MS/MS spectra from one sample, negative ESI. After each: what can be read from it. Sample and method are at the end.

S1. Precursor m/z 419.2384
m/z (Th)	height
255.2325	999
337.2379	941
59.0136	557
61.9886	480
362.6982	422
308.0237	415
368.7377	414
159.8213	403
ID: Unassigned. Elutes at 26.0 min. Collision energy 30.

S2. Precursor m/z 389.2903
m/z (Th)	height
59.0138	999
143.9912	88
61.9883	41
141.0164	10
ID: Composition C21H41O6-; not identified further. Elutes at 26.0 min. Collision energy 30.
Annotated peaks: 59.0138 C2H3O2-

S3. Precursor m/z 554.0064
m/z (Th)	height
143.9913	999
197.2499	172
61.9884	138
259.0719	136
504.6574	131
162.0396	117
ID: Unassigned. Elutes at 26.0 min. Collision energy 30.

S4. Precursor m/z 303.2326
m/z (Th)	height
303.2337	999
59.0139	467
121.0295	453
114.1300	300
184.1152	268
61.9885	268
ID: Composition C20H31O2-; not identified further. Elutes at 26.0 min. Collision energy 30.
Annotated peaks: 303.2337 precursor | 121.0295 C7H5O2- | 59.0139 C2H3O2-

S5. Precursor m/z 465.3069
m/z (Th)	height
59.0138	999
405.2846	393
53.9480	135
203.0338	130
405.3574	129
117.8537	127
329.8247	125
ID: No confident match or formula. Elutes at 26.1 min. Collision energy 30.

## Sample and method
MS platform: Thermo Orbitrap ID-X Tribrid
Study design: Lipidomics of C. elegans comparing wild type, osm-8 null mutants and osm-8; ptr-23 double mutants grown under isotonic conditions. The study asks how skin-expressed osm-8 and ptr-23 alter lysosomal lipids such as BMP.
Preparation in this study: ~5,000 day 1 adult worms, Folch extraction with LipidSplash standards; reversed phase C18 UHPLC (Accucore), Orbitrap ID-X, positive and negative ESI, data-dependent MS2.
Sample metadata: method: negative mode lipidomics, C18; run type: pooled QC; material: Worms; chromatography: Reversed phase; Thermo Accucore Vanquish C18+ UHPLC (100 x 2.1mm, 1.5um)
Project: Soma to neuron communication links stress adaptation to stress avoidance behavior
